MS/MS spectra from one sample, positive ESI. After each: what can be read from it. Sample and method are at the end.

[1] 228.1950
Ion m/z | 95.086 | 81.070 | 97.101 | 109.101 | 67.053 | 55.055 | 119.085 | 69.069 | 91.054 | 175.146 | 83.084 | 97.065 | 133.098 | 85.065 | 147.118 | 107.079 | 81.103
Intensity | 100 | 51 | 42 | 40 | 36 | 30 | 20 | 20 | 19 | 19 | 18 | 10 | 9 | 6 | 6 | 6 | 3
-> Ion formula C13H26NO2+; adduct and structure open. (p = 1.00). Elutes at 5176 s.
Peak assignments: 55.055 C4H7+ | 67.053 C5H7+ | 69.069 C5H9+ | 81.070 C6H9+ | 83.084 C6H11+ | 85.065 C5H9O+ | 91.054 C7H7+ | 95.086 C7H11+ | 97.065 C6H9O+ | 97.101 C7H13+ | 109.101 C8H13+ | 119.085 C9H11+

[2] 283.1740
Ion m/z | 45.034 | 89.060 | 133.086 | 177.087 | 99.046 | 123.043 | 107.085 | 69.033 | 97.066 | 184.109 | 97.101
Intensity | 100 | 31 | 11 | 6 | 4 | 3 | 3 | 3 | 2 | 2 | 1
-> Hexaethylene glycol, OCCOCCOCCOCCOCCOCCO; C12H26O7, [M+H]+. No standard was run. Likely class: Organooxygen compounds. (p = 0.95). Elutes at 5175 s.
Peak assignments: 45.034 C2H5O+ | 89.060 C4H9O2+ from *CCOCCO | 133.086 C6H13O3+ from *CCOCCOCCO
Possible structures for C12H26O7 [M+H]+ (probability): Hexaethylene glycol, OCCOCCOCCOCCOCCOCCO 0.95 | not listed 0.05

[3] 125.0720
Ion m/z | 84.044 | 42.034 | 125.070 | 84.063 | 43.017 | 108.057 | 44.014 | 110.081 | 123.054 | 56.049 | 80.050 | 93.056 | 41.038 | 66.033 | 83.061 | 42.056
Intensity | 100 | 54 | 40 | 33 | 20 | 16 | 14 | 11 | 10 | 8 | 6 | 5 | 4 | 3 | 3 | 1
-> Ion formula C6H9N2O+; adduct and structure open. (p = 0.91). Elutes at 5179 s.
Peak assignments: 42.034 C2H4N+ (C4H5NO lost) | 43.017 C2H3O+ (C4H6N2 lost) | 44.014 CH2NO+ (C5H7N lost) | 56.049 C3H6N+ (C3H3NO lost) | 80.050 C5H6N+ (CH3NO lost) | 84.044 C4H6NO+ (C2H3N lost) | 125.070 C6H9N2O+ precursor

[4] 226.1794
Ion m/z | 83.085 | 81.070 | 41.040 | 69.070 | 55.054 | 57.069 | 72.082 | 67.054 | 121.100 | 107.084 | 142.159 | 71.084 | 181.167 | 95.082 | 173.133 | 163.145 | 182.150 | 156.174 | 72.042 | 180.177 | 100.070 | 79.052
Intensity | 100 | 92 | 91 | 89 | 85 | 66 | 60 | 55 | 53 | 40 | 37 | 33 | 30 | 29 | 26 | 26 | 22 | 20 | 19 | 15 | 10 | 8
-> Ion formula C13H24NO2+; adduct and structure open. (p = 1.00). Elutes at 5179 s.
Peak assignments: 55.054 C4H7+ | 57.069 C4H9+ | 67.054 C5H7+ | 69.070 C5H9+ | 72.082 C4H10N+ | 81.070 C6H9+ | 83.085 C6H11+ | 142.159 C9H20N+ (C4H4O2 lost) | 156.174 C10H22N+ (C3H2O2 lost) | 173.133 C13H17+ (2 H2O + NH3 lost)

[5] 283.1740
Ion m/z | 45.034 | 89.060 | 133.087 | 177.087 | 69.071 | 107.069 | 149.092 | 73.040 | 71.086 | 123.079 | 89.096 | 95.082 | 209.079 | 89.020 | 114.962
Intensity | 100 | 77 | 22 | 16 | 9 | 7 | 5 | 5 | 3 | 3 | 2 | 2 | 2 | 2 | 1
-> Hexaethylene glycol, OCCOCCOCCOCCOCCOCCO; C12H26O7, [M+H]+. No standard was run. Likely class: Organooxygen compounds. (p = 0.95). Elutes at 5144 s.
Peak assignments: 45.034 C2H5O+ | 89.060 C4H9O2+ from *CCOCCO | 133.087 C6H13O3+ from *CCOCCOCCO
Possible structures for C12H26O7 [M+H]+ (probability): Hexaethylene glycol, OCCOCCOCCOCCOCCOCCO 0.95 | not listed 0.05

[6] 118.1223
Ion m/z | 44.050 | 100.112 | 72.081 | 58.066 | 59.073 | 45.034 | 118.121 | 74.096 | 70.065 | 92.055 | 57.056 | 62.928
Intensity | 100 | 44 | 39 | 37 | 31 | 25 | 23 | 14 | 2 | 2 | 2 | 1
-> C6H15NO, seen as [M+H]+. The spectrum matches N,N-Diethylethanolamine, CCN(CC)CCO (MSI level 2). Belongs to Organonitrogen compounds. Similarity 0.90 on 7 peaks. Elutes at 5167 s.
Peak assignments: 44.050 C2H6N+ (C4H10O lost) | 45.034 C2H5O+ (C4H11N lost) | 58.066 C3H8N+ (C3H8O lost) | 70.065 C4H8N+ (C2H8O lost) | 72.081 C4H10N+ (C2H6O lost) | 74.096 C4H12N+ (C2H4O lost) | 100.112 C6H14N+ (H2O lost) | 118.121 C6H16NO+ precursor

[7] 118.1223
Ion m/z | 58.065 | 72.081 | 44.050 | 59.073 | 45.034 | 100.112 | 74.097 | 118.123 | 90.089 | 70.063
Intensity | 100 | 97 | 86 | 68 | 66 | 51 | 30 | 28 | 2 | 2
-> Level 2: N,N-Diethylethanolamine | C6H15NO | [M+H]+ | CCN(CC)CCO Isomers are not excluded. Class: Organic nitrogen compounds / Organonitrogen compounds. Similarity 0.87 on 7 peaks. Elutes at 5165 s.
Peak assignments: 44.050 C2H6N+ (C4H10O lost) | 45.034 C2H5O+ (C4H11N lost) | 58.065 C3H8N+ (C3H8O lost) | 72.081 C4H10N+ (C2H6O lost) | 74.097 C4H12N+ (C2H4O lost) | 100.112 C6H14N+ (H2O lost) | 118.123 C6H16NO+ precursor

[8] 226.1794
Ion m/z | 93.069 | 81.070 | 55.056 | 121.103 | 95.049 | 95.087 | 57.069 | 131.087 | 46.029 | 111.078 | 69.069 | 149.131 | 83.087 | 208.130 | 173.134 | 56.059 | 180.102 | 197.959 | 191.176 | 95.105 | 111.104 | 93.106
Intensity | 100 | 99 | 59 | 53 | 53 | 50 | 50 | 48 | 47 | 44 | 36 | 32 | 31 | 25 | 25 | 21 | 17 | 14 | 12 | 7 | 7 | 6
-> Ion formula C13H24NO2+; adduct and structure open. (p = 1.00). Elutes at 5166 s.
Peak assignments: 46.029 CH4NO+ | 57.069 C4H9+ | 69.069 C5H9+ | 81.070 C6H9+ | 93.069 C7H9+ | 95.049 C6H7O+ | 149.131 C11H17+ (C2H7NO2 lost)

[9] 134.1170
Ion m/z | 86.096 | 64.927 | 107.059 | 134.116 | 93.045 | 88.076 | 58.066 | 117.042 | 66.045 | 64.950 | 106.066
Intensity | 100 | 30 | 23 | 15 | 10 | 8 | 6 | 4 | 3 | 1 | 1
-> C6H16NO2+; most likely C6H15NO2 as [M+H]+. No structure assigned. (p = 0.94). Elutes at 5181 s.
Peak assignments: 86.096 C5H12N+ (CH4O2 lost) | 88.076 C4H10NO+ (C2H6O lost) | 134.116 C6H16NO2+ precursor

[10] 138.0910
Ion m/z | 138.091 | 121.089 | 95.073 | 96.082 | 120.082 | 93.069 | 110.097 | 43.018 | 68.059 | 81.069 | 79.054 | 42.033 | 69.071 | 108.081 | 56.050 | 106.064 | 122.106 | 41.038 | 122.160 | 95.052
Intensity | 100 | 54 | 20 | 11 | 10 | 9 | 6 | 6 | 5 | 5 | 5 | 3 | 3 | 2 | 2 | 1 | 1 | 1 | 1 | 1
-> C8H12NO+; most likely C8H11NO as [M+H]+. No structure assigned. (p = 0.73). Elutes at 5169 s.
Peak assignments: 42.033 C2H4N+ (C6H8O lost) | 43.018 C2H3O+ (C6H9N lost) | 79.054 C6H7+ (C2H5NO lost) | 81.069 C6H9+ (C2H3NO lost) | 93.069 C7H9+ (CH3NO lost) | 96.082 C6H10N+ (C2H2O lost) | 108.081 C7H10N+ (CH2O lost) | 120.082 C8H10N+ (H2O lost) | 121.089 C8H11N+• | 138.091 C8H12NO+ precursor
Possible structures (probability): 2,4,6-Trimethylpyridine 1-oxide, Cc1cc(C)[n+]([O-])c(C)c1 as [M+H]+ 0.25 | 1-hydroxy-2,4,5-trimethylpyridin-1-ium, Cc1cc(C)[n+](O)cc1C as [M]+ 0.13 | 1-hydroxy-2,3,6-trimethylpyridin-1-ium, Cc1ccc(C)[n+](O)c1C as [M]+ 0.09 | 1-hydroxy-2,3,4-trimethylpyridin-1-ium, Cc1cc[n+](O)c(C)c1C as [M]+ 0.07 | 2,3,5-trimethyl-1-oxidopyridin-1-ium, Cc1cc(C)c(C)[n+]([O-])c1 as [M+H]+ 0.04 | not listed 0.42

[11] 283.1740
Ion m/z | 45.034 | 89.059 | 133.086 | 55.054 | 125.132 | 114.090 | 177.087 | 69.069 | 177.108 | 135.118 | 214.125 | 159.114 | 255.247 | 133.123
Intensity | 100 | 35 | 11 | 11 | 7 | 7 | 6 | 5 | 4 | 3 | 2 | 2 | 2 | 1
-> Hexaethylene glycol, OCCOCCOCCOCCOCCOCCO; C12H26O7, [M+H]+. No standard was run. Likely class: Organooxygen compounds. (p = 0.94). Elutes at 5177 s.
Peak assignments: 45.034 C2H5O+ | 55.054 C4H7+ | 69.069 C5H9+ | 89.059 C4H9O2+ from *CCOCCO | 125.132 C9H17+ | 133.086 C6H13O3+ from *CCOCCOCCO
Possible structures for C12H26O7 [M+H]+ (probability): Hexaethylene glycol, OCCOCCOCCOCCOCCOCCO 0.94 | not listed 0.06

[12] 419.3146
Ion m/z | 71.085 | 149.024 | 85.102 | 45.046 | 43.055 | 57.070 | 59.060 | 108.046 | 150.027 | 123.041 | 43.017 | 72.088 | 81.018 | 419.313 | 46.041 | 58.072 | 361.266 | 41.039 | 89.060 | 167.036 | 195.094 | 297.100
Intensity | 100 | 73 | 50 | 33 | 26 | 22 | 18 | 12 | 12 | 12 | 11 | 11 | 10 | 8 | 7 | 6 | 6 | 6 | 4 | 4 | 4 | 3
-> Formula C26H42O4, ion [M+H]+. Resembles Bis(3,5,5-trimethylhexyl) phthalate (CC(CCOC(=O)c1ccccc1C(=O)OCCC(C)CC(C)(C)C)CC(C)(C)C) but not peak for peak; possibly an isomer. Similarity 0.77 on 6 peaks. Elutes at 5149 s.
Peak assignments: 43.055 C3H7+ | 57.070 C4H9+ | 71.085 C5H11+ | 85.102 C6H13+ | 149.024 C8H5O3+ | 419.313 C26H43O4+ precursor

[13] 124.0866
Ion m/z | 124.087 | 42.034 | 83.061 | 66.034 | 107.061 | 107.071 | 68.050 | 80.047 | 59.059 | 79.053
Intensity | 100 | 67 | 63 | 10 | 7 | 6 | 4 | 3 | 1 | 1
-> Ion formula C6H10N3+; adduct and structure open. (p = 1.00). Elutes at 5188 s.
Peak assignments: 42.034 C2H4N+ (C4H6N2 lost) | 66.034 C4H4N+ (C2H6N2 lost) | 68.050 C4H6N+ (C2H4N2 lost) | 83.061 C4H7N2+ (C2H3N lost) | 124.087 C6H10N3+ precursor

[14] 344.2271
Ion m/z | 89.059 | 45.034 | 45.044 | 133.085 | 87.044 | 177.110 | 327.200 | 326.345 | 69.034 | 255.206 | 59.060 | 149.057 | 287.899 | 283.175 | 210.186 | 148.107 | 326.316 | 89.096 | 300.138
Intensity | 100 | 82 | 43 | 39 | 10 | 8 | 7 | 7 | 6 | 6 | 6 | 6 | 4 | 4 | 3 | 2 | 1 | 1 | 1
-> heptaethylene glycol, OCCOCCOCCOCCOCCOCCOCCO; C14H30O8, [M+NH4]+. No standard was run. Likely class: Organooxygen compounds. (p = 0.96). Elutes at 5168 s.
Peak assignments: 45.034 C2H5O+ | 69.034 C4H5O+ | 87.044 C4H7O2+ | 89.059 C4H9O2+ from *CCOCCO | 327.200 C14H31O8+ (NH3 lost)
Possible structures for C14H30O8 [M+NH4]+ (probability): heptaethylene glycol, OCCOCCOCCOCCOCCOCCOCCO 0.96 | not listed 0.04

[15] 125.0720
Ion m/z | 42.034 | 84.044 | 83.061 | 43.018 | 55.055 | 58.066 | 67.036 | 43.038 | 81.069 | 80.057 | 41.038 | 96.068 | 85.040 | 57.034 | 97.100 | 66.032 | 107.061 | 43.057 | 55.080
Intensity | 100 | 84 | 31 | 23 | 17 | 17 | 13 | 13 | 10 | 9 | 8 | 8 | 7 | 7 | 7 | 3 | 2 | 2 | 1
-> Ion formula C6H9N2O+; adduct and structure open. (p = 0.91). Elutes at 5185 s.
Peak assignments: 41.038 C3H5+ (C3H4N2O lost) | 42.034 C2H4N+ (C4H5NO lost) | 43.018 C2H3O+ (C4H6N2 lost) | 55.055 C4H7+ (C2H2N2O lost) | 57.034 C3H5O+ (C3H4N2 lost) | 58.066 C3H8N+ (C3HNO lost) | 83.061 C4H7N2+ (C2H2O lost) | 84.044 C4H6NO+ (C2H3N lost) | 85.040 C3H5N2O+ (C3H4 lost)

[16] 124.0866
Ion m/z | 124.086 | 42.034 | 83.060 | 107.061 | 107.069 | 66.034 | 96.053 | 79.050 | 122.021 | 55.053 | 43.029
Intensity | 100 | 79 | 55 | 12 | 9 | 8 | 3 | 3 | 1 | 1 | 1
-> Ion formula C6H10N3+; adduct and structure open. (p = 1.00). Elutes at 5190 s.
Peak assignments: 42.034 C2H4N+ (C4H6N2 lost) | 66.034 C4H4N+ (C2H6N2 lost) | 83.060 C4H7N2+ (C2H3N lost) | 107.061 C6H7N2+ (NH3 lost) | 124.086 C6H10N3+ precursor

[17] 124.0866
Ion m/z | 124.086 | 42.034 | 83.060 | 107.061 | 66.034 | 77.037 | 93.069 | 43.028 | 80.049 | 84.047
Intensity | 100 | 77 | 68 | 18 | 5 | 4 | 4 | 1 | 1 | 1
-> Ion formula C6H10N3+; adduct and structure open. (p = 1.00). Elutes at 5155 s.
Peak assignments: 42.034 C2H4N+ (C4H6N2 lost) | 66.034 C4H4N+ (C2H6N2 lost) | 83.060 C4H7N2+ (C2H3N lost) | 107.061 C6H7N2+ (NH3 lost) | 124.086 C6H10N3+ precursor

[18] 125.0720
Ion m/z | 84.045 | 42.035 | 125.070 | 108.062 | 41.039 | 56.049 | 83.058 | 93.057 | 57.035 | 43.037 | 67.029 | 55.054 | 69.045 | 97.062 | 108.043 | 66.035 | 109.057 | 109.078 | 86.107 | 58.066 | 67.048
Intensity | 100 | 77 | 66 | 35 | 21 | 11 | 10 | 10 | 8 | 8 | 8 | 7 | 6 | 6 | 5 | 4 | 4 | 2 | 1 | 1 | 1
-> Ion formula C6H9N2O+; adduct and structure open. (p = 0.91). Elutes at 5146 s.
Peak assignments: 41.039 C3H5+ (C3H4N2O lost) | 42.035 C2H4N+ (C4H5NO lost) | 55.054 C4H7+ (C2H2N2O lost) | 56.049 C3H6N+ (C3H3NO lost) | 67.029 C3H3N2+ (C3H6O lost) | 69.045 C3H5N2+ (C3H4O lost) | 84.045 C4H6NO+ (C2H3N lost) | 125.070 C6H9N2O+ precursor

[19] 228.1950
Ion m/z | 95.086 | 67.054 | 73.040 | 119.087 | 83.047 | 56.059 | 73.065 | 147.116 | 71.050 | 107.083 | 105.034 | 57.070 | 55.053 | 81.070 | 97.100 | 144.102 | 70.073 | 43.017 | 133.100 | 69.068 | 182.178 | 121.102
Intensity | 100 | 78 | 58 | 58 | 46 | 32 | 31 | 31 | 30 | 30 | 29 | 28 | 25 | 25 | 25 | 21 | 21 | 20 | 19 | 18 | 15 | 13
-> Ion formula C13H26NO2+; adduct and structure open. (p = 0.97). Elutes at 5174 s.
Peak assignments: 43.017 C2H3O+ | 55.053 C4H7+ | 57.070 C4H9+ | 67.054 C5H7+ | 71.050 C4H7O+ | 73.065 C4H9O+ | 81.070 C6H9+ | 95.086 C7H11+ | 97.100 C7H13+ | 121.102 C9H13+ | 133.100 C10H13+ (C3H13NO2 lost) | 144.102 C7H14NO2+ (C6H12 lost) | 147.116 C11H15+ (C2H11NO2 lost)

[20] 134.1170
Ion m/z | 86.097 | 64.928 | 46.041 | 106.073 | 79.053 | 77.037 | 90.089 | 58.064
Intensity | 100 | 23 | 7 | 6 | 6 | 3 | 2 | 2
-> C6H16NO2+; most likely C6H15NO2 as [M+H]+. No structure assigned. (p = 0.94). Elutes at 5182 s.
Peak assignments: 86.097 C5H12N+ (CH4O2 lost)

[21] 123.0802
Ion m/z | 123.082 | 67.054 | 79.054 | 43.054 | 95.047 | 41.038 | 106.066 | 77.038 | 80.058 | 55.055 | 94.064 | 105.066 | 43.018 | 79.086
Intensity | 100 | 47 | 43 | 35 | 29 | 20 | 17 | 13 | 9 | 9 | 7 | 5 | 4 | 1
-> Ion formula C8H11O+; adduct and structure open. (p = 0.98). Elutes at 5189 s.
Peak assignments: 41.038 C3H5+ (C5H6O lost) | 43.018 C2H3O+ (C6H8 lost) | 43.054 C3H7+ (C5H4O lost) | 55.055 C4H7+ (C4H4O lost) | 67.054 C5H7+ (C3H4O lost) | 77.038 C6H5+ (C2H6O lost) | 79.054 C6H7+ (C2H4O lost) | 123.082 C8H11O+ precursor

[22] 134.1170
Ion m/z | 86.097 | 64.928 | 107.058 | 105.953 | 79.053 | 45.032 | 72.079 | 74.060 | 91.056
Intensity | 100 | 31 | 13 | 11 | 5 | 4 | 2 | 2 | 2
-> C6H16NO2+; most likely C6H15NO2 as [M+H]+. No structure assigned. (p = 0.95). Elutes at 5147 s.
Peak assignments: 86.097 C5H12N+ (CH4O2 lost)

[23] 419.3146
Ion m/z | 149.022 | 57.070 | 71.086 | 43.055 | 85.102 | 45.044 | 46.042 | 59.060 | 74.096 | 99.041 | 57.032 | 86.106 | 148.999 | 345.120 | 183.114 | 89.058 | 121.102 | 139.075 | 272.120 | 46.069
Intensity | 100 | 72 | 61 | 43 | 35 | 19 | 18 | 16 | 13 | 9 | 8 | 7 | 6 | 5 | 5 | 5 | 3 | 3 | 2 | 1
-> C26H43O4+; most likely C26H42O4 as [M+H]+. No structure assigned. Likely class: Benzene and substituted derivatives. (p = 0.96). Elutes at 5183 s.
Peak assignments: 43.055 C3H7+ | 57.070 C4H9+ | 71.086 C5H11+ | 149.022 C8H5O3+
Possible structures for C26H42O4 [M+H]+ (probability): Diisononyl phthalate, CC(C)CCCCCCOC(=O)c1ccccc1C(=O)OCCCCCCC(C)C 0.30 | Bis(3,5,5-trimethylhexyl) phthalate, CC(CCOC(=O)c1ccccc1C(=O)OCCC(C)CC(C)(C)C)CC(C)(C)C 0.08 | not listed 0.62

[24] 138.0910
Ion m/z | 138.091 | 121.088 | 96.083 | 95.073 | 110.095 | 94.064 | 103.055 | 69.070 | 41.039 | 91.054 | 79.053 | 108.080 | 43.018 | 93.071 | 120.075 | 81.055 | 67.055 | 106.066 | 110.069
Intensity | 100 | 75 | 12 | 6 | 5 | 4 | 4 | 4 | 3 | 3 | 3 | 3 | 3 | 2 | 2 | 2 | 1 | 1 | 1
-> Ion formula C8H12NO+; adduct and structure open. (p = 1.00). Elutes at 5168 s.
Peak assignments: 41.039 C3H5+ (C5H7NO lost) | 69.070 C5H9+ (C3H3NO lost) | 91.054 C7H7+ (CH5NO lost) | 94.064 C6H8N+ (C2H4O lost) | 103.055 C8H7+ (H2O + NH3 lost) | 121.088 C8H11N+• | 138.091 C8H12NO+ precursor
Possible structures (probability): 2,4,6-Trimethylpyridine 1-oxide, Cc1cc(C)[n+]([O-])c(C)c1 as [M+H]+ 0.09 | 1-hydroxy-3,4,5-trimethylpyridin-1-ium, Cc1c[n+](O)cc(C)c1C as [M]+ 0.07 | 1-hydroxy-2,3,6-trimethylpyridin-1-ium, Cc1ccc(C)[n+](O)c1C as [M]+ 0.06 | not listed 0.78

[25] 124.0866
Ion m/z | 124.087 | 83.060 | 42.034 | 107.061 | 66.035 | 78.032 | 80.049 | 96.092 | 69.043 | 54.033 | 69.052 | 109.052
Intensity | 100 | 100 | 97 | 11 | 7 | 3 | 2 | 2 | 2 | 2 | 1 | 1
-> Ion formula C6H10N3+; adduct and structure open. (p = 1.00). Elutes at 5157 s.
Peak assignments: 42.034 C2H4N+ (C4H6N2 lost) | 83.060 C4H7N2+ (C2H3N lost) | 107.061 C6H7N2+ (NH3 lost) | 124.087 C6H10N3+ precursor

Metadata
Organism: Homo sapiens
MS platform: 6545 Q-TOF LC/MS
Title: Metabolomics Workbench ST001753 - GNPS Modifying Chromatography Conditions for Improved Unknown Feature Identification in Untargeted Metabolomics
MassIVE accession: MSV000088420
